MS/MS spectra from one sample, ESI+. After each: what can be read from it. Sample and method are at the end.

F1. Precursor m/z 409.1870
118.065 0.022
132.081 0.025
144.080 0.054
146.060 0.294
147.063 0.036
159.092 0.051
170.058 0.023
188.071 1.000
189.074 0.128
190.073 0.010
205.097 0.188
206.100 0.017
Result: The ion is C22H25N4O4+. Class: Indoles and derivatives. Confidence 0.99. It comes off at 0.9 min.
Ranked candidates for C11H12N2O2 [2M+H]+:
  0.30 Tryptophan, NC(Cc1c[nH]c2ccccc12)C(=O)O
  0.70 not listed
Annotated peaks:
  144.080 = C10H10N+
  146.060 = C9H8NO+
  159.092 = C10H11N2+
  188.071 = C11H10NO2+
  205.097 = C11H13N2O2+

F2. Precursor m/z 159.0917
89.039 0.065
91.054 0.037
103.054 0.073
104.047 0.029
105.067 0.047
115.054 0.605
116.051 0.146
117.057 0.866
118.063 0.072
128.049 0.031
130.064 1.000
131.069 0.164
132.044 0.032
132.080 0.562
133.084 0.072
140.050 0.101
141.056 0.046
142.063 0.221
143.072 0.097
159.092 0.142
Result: Likely formula C10H10N2 ([M+H]+, ion C10H11N2+). Class: Indoles and derivatives. Confidence 0.94. It comes off at 0.9 min.
Ranked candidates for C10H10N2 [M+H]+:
  0.39 1,2,3,4-tetrahydropyrrolo[2,3-b]indole, c1ccc2c3c([nH]c2c1)NCC3
  0.10 3-(aziridin-2-yl)-1H-indole, c1ccc2c(C3CN3)c[nH]c2c1
  0.06 2-(1H-indol-3-yl)ethanimine, N=CCc1c[nH]c2ccccc12
  0.45 not listed
Annotated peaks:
  89.039 = C7H5+ (loss of C3H6N2)
  103.054 = C8H7+ (loss of C2H4N2)
  115.054 = C9H7+ (loss of CH4N2)
  117.057 = C8H7N+•
  130.064 = C9H8N+ (loss of CH3N)
  132.080 = C9H10N+ (loss of HCN)
  159.092 = C10H11N2+ (precursor)

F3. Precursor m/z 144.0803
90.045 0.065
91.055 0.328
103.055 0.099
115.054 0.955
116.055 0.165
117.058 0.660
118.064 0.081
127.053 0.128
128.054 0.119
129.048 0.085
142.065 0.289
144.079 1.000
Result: The ion is C10H10N+. Class: Indoles and derivatives. Confidence 1.00. It comes off at 1.1 min.
Annotated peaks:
  91.055 = C7H7+ (loss of C3H3N)
  103.055 = C8H7+ (loss of C2H3N)
  115.054 = C9H7+ (loss of CH3N)
  144.079 = C10H10N+ (precursor)

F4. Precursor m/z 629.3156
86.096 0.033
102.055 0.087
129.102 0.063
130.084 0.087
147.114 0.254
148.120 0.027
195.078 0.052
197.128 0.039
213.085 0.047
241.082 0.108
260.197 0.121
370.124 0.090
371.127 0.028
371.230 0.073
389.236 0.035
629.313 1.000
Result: Likely formula C27H44N6O11 ([M+H]+, ion C27H45N6O11+). Class: Polypeptides. Confidence 0.94. It comes off at 1.3 min.
Ranked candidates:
  0.08 CCC(C)C(NC(=O)C(CCC(=O)O)NC(=O)C(CCC(=O)O)NC(=O)C1CCC(=O)N1)C(=O)NC(CCCCN)C(=O)O as [M+H]+ (in silico)
  0.07 CC(C)CC(NC(=O)C(CCC(=O)O)NC(=O)C(CCC(=O)O)NC(=O)C1CCC(=O)N1)C(=O)NC(CCCCN)C(=O)O as [M+H]+ (in silico)
  0.03 CC(C)CC(NC(=O)C(CCC(=O)O)NC(=O)C(CCC(=O)O)NC(=O)C(N)CCC(=O)O)C(=O)NC(CCCCN)C(=O)O as [M+H-H2O]+
  0.82 not listed
Annotated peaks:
  86.096 = C5H12N+
  102.055 = C4H8NO2+
  129.102 = C6H13N2O+
  147.114 = C6H15N2O2+
  195.078 = C12H9N3+•
  197.128 = C10H17N2O2+
  260.197 = C12H26N3O3+
  370.124 = C15H20N3O8+
  389.236 = C12H33N6O8+
  629.313 = C27H45N6O11+ (precursor)

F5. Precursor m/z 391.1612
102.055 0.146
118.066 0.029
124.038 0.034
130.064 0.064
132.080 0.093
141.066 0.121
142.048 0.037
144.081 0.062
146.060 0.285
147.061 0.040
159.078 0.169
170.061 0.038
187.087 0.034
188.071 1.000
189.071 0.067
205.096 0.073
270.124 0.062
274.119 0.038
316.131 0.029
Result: Likely formula C18H22N4O6 ([M+H]+, ion C18H23N4O6+). Class: Carboxylic acids and derivatives. Confidence 0.99. It comes off at 2.2 min.
Ranked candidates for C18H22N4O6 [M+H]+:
  0.30 NCC(=O)NC(CCC(=O)O)C(=O)NC(Cc1c[nH]c2ccccc12)C(=O)O
  0.05 NC(CCC(=O)O)C(=O)NCC(=O)NC(Cc1c[nH]c2ccccc12)C(=O)O
  0.65 not listed
Annotated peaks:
  102.055 = C4H8NO2+
  132.080 = C9H10N+
  141.066 = C6H9N2O2+
  144.081 = C10H10N+
  146.060 = C9H8NO+
  188.071 = C11H10NO2+
  205.096 = C11H13N2O2+
  270.124 = C15H16N3O2+

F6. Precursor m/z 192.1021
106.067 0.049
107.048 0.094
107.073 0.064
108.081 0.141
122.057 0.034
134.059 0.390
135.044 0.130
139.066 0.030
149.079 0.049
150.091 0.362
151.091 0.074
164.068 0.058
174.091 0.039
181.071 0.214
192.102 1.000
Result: The ion is C11H14NO2+. Class: Pyridines and derivatives. Confidence 1.00. It comes off at 2.6 min.
Annotated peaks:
  107.073 = C7H9N+•
  108.081 = C7H10N+ (loss of C4H4O2)
  134.059 = C8H8NO+ (loss of C3H6O)
  135.044 = C8H7O2+ (loss of C3H7N)
  150.091 = C9H12NO+ (loss of C2H2O)
  174.091 = C11H12NO+ (loss of H2O)
  192.102 = C11H14NO2+ (precursor)

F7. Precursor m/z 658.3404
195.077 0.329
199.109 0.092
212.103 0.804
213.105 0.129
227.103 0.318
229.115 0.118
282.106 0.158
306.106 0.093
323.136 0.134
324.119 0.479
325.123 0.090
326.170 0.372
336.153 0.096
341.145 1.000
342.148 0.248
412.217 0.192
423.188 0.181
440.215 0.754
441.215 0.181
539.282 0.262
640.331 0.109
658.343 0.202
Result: Likely formula C28H47N7O11 ([M+H]+, ion C28H48N7O11+). Class: Carboxylic acids and derivatives. Confidence 0.97. It comes off at 2.7 min.
Ranked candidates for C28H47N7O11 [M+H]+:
  0.19 CC(C)C(NC(=O)C(CCC(=O)O)NC(=O)C1CCCN1C(=O)C(N)CC(N)=O)C(=O)NC(C(=O)NC(C(=O)O)C(C)O)C(C)C (in silico)
  0.81 not listed
Annotated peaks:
  212.103 = C9H14N3O3+
  229.115 = C5H17N4O6+
  539.282 = C24H39N6O8+
  640.331 = C28H46N7O10+ (loss of H2O)
  658.343 = C28H48N7O11+ (precursor)

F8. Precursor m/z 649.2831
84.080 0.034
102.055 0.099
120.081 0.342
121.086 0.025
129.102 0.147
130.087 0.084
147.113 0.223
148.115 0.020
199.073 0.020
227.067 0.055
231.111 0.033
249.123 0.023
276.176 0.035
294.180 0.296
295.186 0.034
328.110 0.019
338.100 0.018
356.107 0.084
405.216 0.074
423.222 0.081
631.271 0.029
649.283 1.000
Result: Likely formula C29H40N6O11 ([M+H]+, ion C29H41N6O11+). Confidence 0.93. It comes off at 2.7 min.
Ranked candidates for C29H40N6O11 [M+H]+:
  0.22 NCCCCC(NC(=O)C(Cc1ccccc1)NC(=O)C(CCC(=O)O)NC(=O)C(CC(=O)O)NC(=O)C1CCC(=O)N1)C(=O)O (in silico)
  0.78 not listed
Annotated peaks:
  84.080 = C5H10N+
  102.055 = C4H8NO2+
  120.081 = C8H10N+
  129.102 = C6H13N2O+
  130.087 = C6H12NO2+
  147.113 = C6H15N2O2+
  231.111 = C13H15N2O2+
  249.123 = C13H17N2O3+
  294.180 = C15H24N3O3+
  631.271 = C29H39N6O10+ (loss of H2O)
  649.283 = C29H41N6O11+ (precursor)

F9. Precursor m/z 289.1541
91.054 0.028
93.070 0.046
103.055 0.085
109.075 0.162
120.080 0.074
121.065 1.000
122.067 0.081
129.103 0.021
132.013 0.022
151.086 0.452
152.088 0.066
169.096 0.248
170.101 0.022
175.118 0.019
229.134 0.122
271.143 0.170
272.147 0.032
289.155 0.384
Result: Level 4: C16H20N2O3 | [M+H]+. It comes off at 2.9 min.
Annotated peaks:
  93.070 = C7H9+
  103.055 = C8H7+
  109.075 = C6H9N2+
  120.080 = C8H10N+
  121.065 = C8H9O+
  151.086 = C8H11N2O+
  169.096 = C8H13N2O2+
  229.134 = C14H17N2O+ (loss of C2H4O2)
  271.143 = C16H19N2O2+ (loss of H2O)
  289.155 = C16H21N2O3+ (precursor)

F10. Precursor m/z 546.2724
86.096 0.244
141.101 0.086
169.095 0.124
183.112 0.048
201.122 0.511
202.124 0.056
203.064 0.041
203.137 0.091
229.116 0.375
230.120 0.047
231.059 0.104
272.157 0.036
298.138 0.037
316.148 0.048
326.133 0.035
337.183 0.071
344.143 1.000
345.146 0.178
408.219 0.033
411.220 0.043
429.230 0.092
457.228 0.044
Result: Likely formula C23H39N5O10 ([M+H]+, ion C23H40N5O10+). Class: Polypeptides. Confidence 0.98. It comes off at 3.1 min.
Annotated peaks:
  86.096 = C5H12N+
  141.101 = C7H13N2O+
  169.095 = C6H11N5O+•
  183.112 = C9H15N2O2+
  229.116 = C8H15N5O3+•
  411.220 = C18H35O10+
  457.228 = C20H33N4O8+ (loss of C3H7NO2)

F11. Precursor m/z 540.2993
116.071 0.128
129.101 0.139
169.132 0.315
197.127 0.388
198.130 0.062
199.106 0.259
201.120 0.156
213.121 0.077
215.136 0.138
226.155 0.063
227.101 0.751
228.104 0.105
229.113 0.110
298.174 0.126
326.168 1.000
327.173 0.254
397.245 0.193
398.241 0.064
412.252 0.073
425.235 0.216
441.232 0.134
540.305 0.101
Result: Unassigned. It comes off at 3.4 min.

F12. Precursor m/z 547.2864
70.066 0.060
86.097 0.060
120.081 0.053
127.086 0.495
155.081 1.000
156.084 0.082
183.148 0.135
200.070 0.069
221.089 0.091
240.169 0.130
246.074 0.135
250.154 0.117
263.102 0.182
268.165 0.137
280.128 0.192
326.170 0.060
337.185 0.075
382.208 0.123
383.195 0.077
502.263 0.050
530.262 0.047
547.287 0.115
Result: The ion is C26H39N6O7+. Class: Polypeptides. Confidence 0.92. It comes off at 3.8 min.
Annotated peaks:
  70.066 = C4H8N+
  86.097 = C5H12N+
  120.081 = C8H10N+
  127.086 = C6H11N2O+
  155.081 = C7H11N2O2+
  183.148 = C10H19N2O+
  200.070 = C12H10NO2+
  240.169 = C12H22N3O2+
  250.154 = C13H20N3O2+
  268.165 = C13H22N3O3+
  280.128 = C13H18N3O4+
  326.170 = C15H24N3O5+
  337.185 = C16H25N4O4+
  382.208 = C17H28N5O5+
  383.195 = C22H27N2O4+
  502.263 = C25H36N5O6+ (loss of CH3NO)
  530.262 = C26H36N5O7+ (loss of NH3)
  547.287 = C26H39N6O7+ (precursor)

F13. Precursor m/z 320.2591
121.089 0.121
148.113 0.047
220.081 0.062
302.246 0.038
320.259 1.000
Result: The ion is C20H34NO2+. Confidence 0.99. It comes off at 5.4 min.
Annotated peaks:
  121.089 = C8H11N+•
  302.246 = C20H32NO+ (loss of H2O)
  320.259 = C20H34NO2+ (precursor)

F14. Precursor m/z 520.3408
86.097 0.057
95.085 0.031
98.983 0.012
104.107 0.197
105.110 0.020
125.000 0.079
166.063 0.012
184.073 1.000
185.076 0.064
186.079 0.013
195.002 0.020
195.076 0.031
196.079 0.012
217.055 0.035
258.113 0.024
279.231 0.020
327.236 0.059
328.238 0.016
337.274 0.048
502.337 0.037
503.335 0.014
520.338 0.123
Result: Level 3: LPC 18:2 | C26H50NO7P | [M+H]+. It comes off at 6.8 min.
Annotated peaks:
  86.097 = C5H12N+
  104.107 = C5H14NO+
  125.000 = C2H6O4P+
  184.073 = C5H15NO4P+
  337.274 = C21H37O3+
  520.338 = C26H51NO7P+ (precursor)

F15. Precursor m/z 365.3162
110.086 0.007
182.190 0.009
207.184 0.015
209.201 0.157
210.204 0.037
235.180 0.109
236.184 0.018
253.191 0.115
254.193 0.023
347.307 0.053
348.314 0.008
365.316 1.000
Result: The ion is C22H41N2O2+. Confidence 0.97. It comes off at 7.1 min.
Annotated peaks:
  182.190 = C12H24N+
  209.201 = C13H25N2+
  235.180 = C14H23N2O+
  253.191 = C14H25N2O2+
  347.307 = C22H39N2O+ (loss of H2O)
  365.316 = C22H41N2O2+ (precursor)

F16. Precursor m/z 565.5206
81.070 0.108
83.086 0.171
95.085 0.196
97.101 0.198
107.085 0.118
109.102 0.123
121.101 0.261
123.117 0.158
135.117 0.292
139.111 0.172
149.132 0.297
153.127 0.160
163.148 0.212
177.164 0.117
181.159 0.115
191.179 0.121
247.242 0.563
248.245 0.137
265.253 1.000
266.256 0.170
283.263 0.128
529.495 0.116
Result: The ion is C36H69O4+. Class: Fatty Acyls. Confidence 1.00. It comes off at 9.0 min.
Annotated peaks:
  81.070 = C6H9+
  83.086 = C6H11+
  95.085 = C7H11+
  97.101 = C7H13+
  107.085 = C8H11+
  109.102 = C8H13+
  121.101 = C9H13+
  123.117 = C9H15+
  135.117 = C10H15+
  139.111 = C9H15O+
  149.132 = C11H17+
  153.127 = C10H17O+
  163.148 = C12H19+
  177.164 = C13H21+
  181.159 = C12H21O+
  191.179 = C14H23+
  247.242 = C18H31+
  265.253 = C18H33O+
  283.263 = C18H35O2+
  529.495 = C36H65O2+ (loss of 2 H2O)

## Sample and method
Source given for the study: food metagenome
Instrument: maXis
Sample: strain: conventional ground beef; material: ground meat; extract: ethanol-water (19:1); method: C18 RP-UHPLC, positive ESI, maXis Impact
Data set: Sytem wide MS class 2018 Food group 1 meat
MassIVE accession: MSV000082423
